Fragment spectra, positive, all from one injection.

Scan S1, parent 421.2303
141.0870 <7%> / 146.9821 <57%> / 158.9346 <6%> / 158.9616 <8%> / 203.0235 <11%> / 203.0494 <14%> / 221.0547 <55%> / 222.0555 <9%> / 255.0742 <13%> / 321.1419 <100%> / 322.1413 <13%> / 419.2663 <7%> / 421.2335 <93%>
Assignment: Likely formula C18H39O7P ([M+Na]+, ion C18H39NaO7P+). Likely class: Organic phosphoric acids and derivatives. Elutes at 9.5 min.
Candidates for C18H39O7P [M+Na]+, with the chance of each: Tri(butoxyethyl)phosphate, CCCCOCCOP(=O)(OCCOCCCC)OCCOCCCC 0.17; something else 0.83
Peak formulas, by exact mass: 141.0870 C6H14NaO2+; 321.1419 C12H27NaO6P+; 421.2335 C18H39NaO7P+ precursor

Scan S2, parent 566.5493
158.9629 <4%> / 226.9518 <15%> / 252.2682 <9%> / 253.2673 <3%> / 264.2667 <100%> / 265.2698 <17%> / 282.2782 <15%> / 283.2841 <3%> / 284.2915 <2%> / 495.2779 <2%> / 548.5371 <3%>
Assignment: ceramide; Cer 18:1;O2/18:0; C36H71NO3; [M+H]+. Elutes at 9.9 min.
Peak formulas, by exact mass: 252.2682 C17H34N+; 264.2667 C18H34N+; 282.2782 C18H36NO+

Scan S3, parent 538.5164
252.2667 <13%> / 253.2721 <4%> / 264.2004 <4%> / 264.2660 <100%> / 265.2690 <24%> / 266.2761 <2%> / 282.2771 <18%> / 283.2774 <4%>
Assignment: [M+H]+ of Cer 18:1;O2/16:0, C34H67NO3 (rule-based lipid annotation). Elutes at 9.4 min.
Peak formulas, by exact mass: 252.2667 C17H34N+; 264.2660 C18H34N+; 282.2771 C18H36NO+

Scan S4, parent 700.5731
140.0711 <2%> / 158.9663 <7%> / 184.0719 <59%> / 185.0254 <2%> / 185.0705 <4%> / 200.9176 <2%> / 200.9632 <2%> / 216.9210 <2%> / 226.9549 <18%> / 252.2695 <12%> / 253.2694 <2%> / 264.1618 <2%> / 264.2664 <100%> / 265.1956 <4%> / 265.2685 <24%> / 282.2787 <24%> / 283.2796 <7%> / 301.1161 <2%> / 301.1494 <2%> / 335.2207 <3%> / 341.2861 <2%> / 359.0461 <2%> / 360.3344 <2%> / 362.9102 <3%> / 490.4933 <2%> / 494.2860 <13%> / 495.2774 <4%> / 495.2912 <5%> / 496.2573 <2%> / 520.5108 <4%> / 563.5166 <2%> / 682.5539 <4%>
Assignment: Level 3: HexCer 18:1;O2/16:0 | C40H77NO8 | [M+H]+. Elutes at 8.7 min.
Peak formulas, by exact mass: 252.2695 C17H34N+; 264.2664 C18H34N+; 282.2787 C18H36NO+; 520.5108 C34H66NO2+; 682.5539 C40H76NO7+ (loss of H2O)

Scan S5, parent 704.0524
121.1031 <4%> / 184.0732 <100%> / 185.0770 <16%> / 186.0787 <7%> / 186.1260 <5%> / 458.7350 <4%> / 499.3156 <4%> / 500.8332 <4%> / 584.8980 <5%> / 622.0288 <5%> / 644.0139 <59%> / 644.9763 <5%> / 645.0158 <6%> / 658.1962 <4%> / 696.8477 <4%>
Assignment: Formula C18H20F3N3O23 ([M+H]+), rings plus double bonds: 9. No structure assigned. Elutes at 12.6 min.
Peak formulas, by exact mass: 644.9763 C15H12F3N2O23+ (loss of C3H9N)

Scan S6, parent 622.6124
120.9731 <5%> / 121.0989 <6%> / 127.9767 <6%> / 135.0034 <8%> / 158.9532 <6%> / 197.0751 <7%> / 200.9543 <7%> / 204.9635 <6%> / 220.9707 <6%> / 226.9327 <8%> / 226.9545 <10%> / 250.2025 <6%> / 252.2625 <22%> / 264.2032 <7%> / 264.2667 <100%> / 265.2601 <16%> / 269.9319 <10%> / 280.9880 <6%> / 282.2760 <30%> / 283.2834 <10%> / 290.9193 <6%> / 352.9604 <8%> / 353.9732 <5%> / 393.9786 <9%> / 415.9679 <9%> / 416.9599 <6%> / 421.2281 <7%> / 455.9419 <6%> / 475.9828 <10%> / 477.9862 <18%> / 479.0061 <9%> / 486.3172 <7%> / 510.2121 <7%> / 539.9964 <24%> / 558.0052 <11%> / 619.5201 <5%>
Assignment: Head-group and chain ions give ceramide: Cer 18:1;O2/22:0, C40H79NO3, [M+H]+. Elutes at 11.7 min.
Peak formulas, by exact mass: 264.2667 C18H34N+; 282.2760 C18H36NO+

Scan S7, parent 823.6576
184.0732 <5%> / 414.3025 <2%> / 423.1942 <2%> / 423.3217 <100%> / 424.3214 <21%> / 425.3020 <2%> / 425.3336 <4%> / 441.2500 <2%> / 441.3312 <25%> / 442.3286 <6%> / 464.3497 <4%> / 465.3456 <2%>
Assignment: The ion is C54H88NaO4+. Likely class: Steroids and steroid derivatives. Elutes at 8.0 min.
Peak formulas, by exact mass: 425.3336 C27H46NaO2+

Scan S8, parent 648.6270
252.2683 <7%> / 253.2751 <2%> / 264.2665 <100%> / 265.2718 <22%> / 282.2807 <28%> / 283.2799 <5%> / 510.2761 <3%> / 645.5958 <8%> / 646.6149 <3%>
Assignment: Cer 18:1;O2/24:1, C42H81NO3, [M+H]+; ceramide by its class-specific fragments. Elutes at 11.5 min.
Peak formulas, by exact mass: 252.2683 C17H34N+; 264.2665 C18H34N+; 282.2807 C18H36NO+

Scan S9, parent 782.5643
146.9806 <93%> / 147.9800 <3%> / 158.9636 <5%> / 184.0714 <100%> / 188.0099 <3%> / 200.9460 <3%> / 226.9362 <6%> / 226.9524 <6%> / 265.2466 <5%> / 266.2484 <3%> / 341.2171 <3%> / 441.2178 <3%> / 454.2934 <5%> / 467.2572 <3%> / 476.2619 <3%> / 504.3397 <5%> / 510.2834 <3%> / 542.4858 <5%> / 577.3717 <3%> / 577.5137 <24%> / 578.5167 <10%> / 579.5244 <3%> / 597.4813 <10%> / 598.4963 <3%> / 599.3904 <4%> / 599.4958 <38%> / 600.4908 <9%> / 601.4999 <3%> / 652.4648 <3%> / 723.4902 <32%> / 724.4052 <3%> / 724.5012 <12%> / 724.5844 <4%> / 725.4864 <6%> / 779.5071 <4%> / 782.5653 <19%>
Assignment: The ion is C42H82NNaO8P+. Likely class: Glycerophospholipids. Elutes at 8.8 min.
Peak formulas, by exact mass: 146.9806 C2H5NaO4P+; 265.2466 C16H34NaO+; 454.2934 C21H45NO7P+; 723.4902 C39H73NaO8P+ (loss of C3H9N); 782.5653 C42H82NNaO8P+ precursor

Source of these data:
Source given for the study: animalia
Mass spectrometer: maXis
Preparation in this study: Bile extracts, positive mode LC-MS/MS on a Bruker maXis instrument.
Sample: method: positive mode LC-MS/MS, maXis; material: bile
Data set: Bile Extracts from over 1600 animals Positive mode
